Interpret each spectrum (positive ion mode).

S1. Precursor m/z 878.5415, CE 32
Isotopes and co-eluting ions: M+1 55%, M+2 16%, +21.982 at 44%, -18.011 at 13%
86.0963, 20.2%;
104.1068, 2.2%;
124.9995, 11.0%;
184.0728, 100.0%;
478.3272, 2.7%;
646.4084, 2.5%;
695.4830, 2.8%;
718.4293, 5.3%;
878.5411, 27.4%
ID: No annotation. Eluted at 371 s.

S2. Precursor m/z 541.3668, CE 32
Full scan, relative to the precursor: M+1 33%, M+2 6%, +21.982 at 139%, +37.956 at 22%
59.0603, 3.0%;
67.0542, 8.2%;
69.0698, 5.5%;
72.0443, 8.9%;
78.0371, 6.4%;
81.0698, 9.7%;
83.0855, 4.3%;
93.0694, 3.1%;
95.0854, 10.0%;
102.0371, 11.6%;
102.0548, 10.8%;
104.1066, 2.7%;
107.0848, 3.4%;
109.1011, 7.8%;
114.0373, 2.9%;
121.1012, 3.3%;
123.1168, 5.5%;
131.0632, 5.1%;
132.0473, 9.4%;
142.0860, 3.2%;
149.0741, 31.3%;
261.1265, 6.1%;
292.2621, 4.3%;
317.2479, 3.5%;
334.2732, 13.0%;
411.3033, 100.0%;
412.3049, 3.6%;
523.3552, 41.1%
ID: Ion C29H53N2O5S+, likely [M+H]+ of C29H52N2O5S; structure open. Likely class: Fatty Acyls. (p = 0.91). Eluted at 374 s.
Peak assignments: 67.0542 C5H7+ | 69.0698 C5H9+ | 72.0443 C3H6NO+ | 78.0371 C2H8NS+ | 81.0698 C6H9+ | 83.0855 C6H11+ | 95.0854 C7H11+ | 102.0371 C4H8NS+ | 102.0548 C4H8NO2+ | 109.1011 C8H13+ | 131.0632 C5H11N2S+ | 132.0473 C5H10NOS+ | 149.0741 C5H13N2OS+ | 292.2621 C19H34NO+ | 334.2732 C21H36NO2+ | 411.3033 C23H43N2O2S+ | 523.3552 C29H51N2O4S+
Possible structures for C29H52N2O5S [M+H]+ (probability): CCCCCC=CCC=CCCCCCCCC(=O)SCCNC(=O)CCNC(=O)C(O)C(C)(C)CO (in silico) 0.21 | something else 0.79

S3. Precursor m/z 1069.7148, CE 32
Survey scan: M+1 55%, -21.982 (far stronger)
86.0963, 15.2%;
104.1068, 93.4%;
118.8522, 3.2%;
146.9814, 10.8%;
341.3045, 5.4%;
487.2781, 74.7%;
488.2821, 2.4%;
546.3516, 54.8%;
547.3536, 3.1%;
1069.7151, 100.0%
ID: The ion is C52H108N2NaO14P2+. (p = 0.99). Eluted at 377 s.
Peak assignments: 86.0963 C5H12N+ | 104.1068 C5H14NO+ | 146.9814 C2H5NaO4P+ | 1069.7151 C52H108N2NaO14P2+ (precursor)

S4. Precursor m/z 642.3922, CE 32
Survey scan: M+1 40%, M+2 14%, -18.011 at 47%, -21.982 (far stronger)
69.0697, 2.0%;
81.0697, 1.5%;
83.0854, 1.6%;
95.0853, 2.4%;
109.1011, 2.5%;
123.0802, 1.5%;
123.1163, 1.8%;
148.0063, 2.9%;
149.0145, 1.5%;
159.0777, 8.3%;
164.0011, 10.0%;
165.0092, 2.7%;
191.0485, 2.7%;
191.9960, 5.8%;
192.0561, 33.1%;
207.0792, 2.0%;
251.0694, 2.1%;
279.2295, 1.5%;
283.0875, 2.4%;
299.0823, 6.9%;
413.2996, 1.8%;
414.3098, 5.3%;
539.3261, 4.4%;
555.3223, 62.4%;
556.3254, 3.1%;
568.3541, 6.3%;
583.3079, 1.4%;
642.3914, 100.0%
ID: Not annotated. Eluted at 371 s.

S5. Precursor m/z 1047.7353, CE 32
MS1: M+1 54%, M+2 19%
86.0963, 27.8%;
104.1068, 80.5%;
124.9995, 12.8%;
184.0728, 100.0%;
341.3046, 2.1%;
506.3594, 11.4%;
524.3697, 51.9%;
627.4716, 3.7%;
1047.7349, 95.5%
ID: The ion is C52H109N2O14P2+. (p = 0.99). Eluted at 376 s.
Peak assignments: 86.0963 C5H12N+ | 104.1068 C5H14NO+ | 124.9995 C2H6O4P+ | 184.0728 C5H15NO4P+ | 1047.7349 C52H109N2O14P2+ (precursor)

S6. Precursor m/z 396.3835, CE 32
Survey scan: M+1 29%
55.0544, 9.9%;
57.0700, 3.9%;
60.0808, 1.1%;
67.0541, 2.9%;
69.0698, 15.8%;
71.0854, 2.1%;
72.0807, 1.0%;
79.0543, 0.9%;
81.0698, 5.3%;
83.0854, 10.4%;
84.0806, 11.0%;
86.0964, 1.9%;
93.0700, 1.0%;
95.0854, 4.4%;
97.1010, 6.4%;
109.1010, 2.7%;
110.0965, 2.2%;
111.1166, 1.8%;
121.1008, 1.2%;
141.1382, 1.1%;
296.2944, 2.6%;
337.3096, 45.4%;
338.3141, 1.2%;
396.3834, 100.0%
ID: Ion C25H50NO2+, likely [M]+ of C25H50NO2; structure open. (p = 0.91). Eluted at 370 s.
Peak assignments: 55.0544 C4H7+ | 57.0700 C4H9+ | 67.0541 C5H7+ | 69.0698 C5H9+ | 71.0854 C5H11+ | 81.0698 C6H9+ | 83.0854 C6H11+ | 84.0806 C5H10N+ | 86.0964 C5H12N+ | 95.0854 C7H11+ | 97.1010 C7H13+ | 109.1010 C8H13+ | 110.0965 C7H12N+ | 296.2944 C19H38NO+ | 337.3096 C22H41O2+ | 396.3834 C25H50NO2+ (precursor)

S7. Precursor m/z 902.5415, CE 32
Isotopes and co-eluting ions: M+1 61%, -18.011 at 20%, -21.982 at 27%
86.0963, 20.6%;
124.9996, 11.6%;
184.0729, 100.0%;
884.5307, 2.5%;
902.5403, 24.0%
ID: Unassigned. Eluted at 375 s.

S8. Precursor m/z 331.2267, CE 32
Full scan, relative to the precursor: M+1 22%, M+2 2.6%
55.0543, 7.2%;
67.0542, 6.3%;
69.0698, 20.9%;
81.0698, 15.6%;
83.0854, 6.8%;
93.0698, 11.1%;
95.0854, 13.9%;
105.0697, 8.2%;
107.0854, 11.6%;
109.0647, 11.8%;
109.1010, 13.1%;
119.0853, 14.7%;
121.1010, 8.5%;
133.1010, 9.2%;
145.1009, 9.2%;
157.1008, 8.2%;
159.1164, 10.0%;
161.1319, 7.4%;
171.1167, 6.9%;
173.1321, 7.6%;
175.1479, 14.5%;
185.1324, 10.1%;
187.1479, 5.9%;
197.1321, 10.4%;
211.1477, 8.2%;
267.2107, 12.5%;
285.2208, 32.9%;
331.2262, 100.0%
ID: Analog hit: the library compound | CC1CCC2(CO)C(C(=O)O)=CCCC2C1(C)CCC(CO)CCO | [M+H-2H2O]+ | delta +12.0000 | +C. (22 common, 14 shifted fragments) Ion formula C21H31O3+. Treat the relationship as a lead only. Eluted at 367 s.
Peak assignments: 55.0543 C4H7+ | 67.0542 C5H7+ | 69.0698 C5H9+ | 81.0698 C6H9+ | 93.0698 C7H9+ | 95.0854 C7H11+ | 105.0697 C8H9+ | 107.0854 C8H11+ | 109.0647 C7H9O+ | 109.1010 C8H13+ | 119.0853 C9H11+ | 133.1010 C10H13+ | 145.1009 C11H13+ | 157.1008 C12H13+ | 159.1164 C12H15+ | 161.1319 C12H17+ | 171.1167 C13H15+ | 173.1321 C13H17+ | 175.1479 C13H19+ | 185.1324 C14H17+ | 187.1479 C14H19+ | 197.1321 C15H17+ | 211.1477 C16H19+ | 267.2107 C20H27+ | 285.2208 C20H29O+ | 331.2262 C21H31O3+ (precursor)

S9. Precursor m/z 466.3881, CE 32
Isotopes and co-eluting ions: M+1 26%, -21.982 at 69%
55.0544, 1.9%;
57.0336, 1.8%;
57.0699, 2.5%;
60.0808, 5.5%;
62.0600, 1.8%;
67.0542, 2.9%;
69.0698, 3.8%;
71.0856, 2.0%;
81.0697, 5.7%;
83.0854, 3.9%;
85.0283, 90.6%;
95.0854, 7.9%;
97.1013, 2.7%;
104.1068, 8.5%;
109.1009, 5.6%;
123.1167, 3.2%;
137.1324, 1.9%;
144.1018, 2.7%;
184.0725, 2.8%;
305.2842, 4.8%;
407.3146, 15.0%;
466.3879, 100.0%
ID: acylcarnitine; CAR 21:2; C28H51NO4; [M+H]+. Double-bond position and branching are not determined. Eluted at 368 s.
Peak assignments: 60.0808 C3H10N+ | 69.0698 C5H9+ | 81.0697 C6H9+ | 83.0854 C6H11+ | 85.0283 C4H5O2+ | 95.0854 C7H11+ | 104.1068 C5H14NO+ | 109.1009 C8H13+ | 305.2842 C21H37O+ | 407.3146 C25H43O4+ | 466.3879 C28H52NO4+ (precursor)

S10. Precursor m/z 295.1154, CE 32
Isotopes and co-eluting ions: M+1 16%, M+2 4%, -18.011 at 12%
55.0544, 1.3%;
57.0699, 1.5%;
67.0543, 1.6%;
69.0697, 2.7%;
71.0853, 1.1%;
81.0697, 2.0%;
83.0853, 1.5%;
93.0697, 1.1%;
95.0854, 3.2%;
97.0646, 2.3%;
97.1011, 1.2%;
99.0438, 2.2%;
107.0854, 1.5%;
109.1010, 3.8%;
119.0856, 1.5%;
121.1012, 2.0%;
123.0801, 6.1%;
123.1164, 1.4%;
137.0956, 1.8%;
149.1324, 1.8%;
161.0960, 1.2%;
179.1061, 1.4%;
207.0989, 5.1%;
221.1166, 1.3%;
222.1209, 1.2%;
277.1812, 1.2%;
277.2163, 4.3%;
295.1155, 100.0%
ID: Ion C13H20NaO6+, likely [M+Na]+ of C13H20O6; structure open. (p = 0.94). Eluted at 371 s.
Peak assignments: 55.0544 C4H7+ | 57.0699 C4H9+ | 67.0543 C5H7+ | 69.0697 C5H9+ | 71.0853 C5H11+ | 81.0697 C6H9+ | 83.0853 C6H11+ | 93.0697 C7H9+ | 95.0854 C7H11+ | 97.0646 C6H9O+ | 97.1011 C7H13+ | 99.0438 C5H7O2+ | 107.0854 C8H11+ | 109.1010 C8H13+ | 119.0856 C9H11+ | 137.0956 C9H13O+ | 149.1324 C11H17+ | 161.0960 C11H13O+ | 179.1061 C11H15O2+ | 207.0989 C10H16NaO3+ | 221.1166 C13H17O3+ | 295.1155 C13H20NaO6+ (precursor)

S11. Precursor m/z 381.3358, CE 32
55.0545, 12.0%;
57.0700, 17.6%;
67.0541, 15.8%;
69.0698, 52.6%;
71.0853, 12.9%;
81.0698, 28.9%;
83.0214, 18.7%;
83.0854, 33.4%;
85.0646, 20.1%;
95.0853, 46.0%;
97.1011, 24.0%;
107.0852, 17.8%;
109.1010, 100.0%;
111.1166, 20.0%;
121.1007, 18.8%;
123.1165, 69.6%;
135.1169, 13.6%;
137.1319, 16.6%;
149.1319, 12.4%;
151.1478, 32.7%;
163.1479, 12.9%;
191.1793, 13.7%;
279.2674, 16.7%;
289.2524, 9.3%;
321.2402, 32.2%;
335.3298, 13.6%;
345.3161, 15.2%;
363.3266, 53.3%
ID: The ion is C24H45O3+. (p = 0.94). Eluted at 368 s.
Peak assignments: 55.0545 C4H7+ | 57.0700 C4H9+ | 67.0541 C5H7+ | 69.0698 C5H9+ | 71.0853 C5H11+ | 81.0698 C6H9+ | 83.0854 C6H11+ | 85.0646 C5H9O+ | 95.0853 C7H11+ | 97.1011 C7H13+ | 107.0852 C8H11+ | 109.1010 C8H13+ | 111.1166 C8H15+ | 135.1169 C10H15+ | 137.1319 C10H17+ | 149.1319 C11H17+ | 151.1478 C11H19+ | 163.1479 C12H19+ | 191.1793 C14H23+ | 279.2674 C19H35O+ | 335.3298 C23H43O+ | 345.3161 C24H41O+ | 363.3266 C24H43O2+

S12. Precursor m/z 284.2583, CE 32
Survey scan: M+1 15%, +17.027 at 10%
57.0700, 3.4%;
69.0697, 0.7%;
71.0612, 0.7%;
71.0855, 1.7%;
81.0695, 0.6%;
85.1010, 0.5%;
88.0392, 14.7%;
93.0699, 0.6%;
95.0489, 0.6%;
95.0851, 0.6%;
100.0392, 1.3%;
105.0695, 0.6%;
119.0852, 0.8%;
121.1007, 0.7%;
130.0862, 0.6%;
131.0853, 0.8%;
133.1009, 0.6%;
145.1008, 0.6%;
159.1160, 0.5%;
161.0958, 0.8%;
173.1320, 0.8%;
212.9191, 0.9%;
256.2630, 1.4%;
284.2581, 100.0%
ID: Ion C17H34NO2+, likely [M+H]+ of C17H33NO2; structure open. (p = 0.95). Eluted at 367 s.
Peak assignments: 57.0700 C4H9+ | 69.0697 C5H9+ | 71.0855 C5H11+ | 88.0392 C3H6NO2+ | 95.0489 C6H7O+ | 100.0392 C4H6NO2+ | 105.0695 C8H9+ | 119.0852 C9H11+ | 131.0853 C10H11+ | 133.1009 C10H13+ | 145.1008 C11H13+ | 256.2630 C16H34NO+ | 284.2581 C17H34NO2+ (precursor)
Possible structures for C17H33NO2 [M+H]+ (probability): 3-tetradecyl-1,3-oxazolidin-2-one, CCCCCCCCCCCCCCN1CCOC1=O 0.36 | something else 0.64

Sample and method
Organism or sample type: Mus musculus
Instrument: Thermo Q Exactive HF hybrid Orbitrap
Medium: standard chow diet
Material: liver
Dataset: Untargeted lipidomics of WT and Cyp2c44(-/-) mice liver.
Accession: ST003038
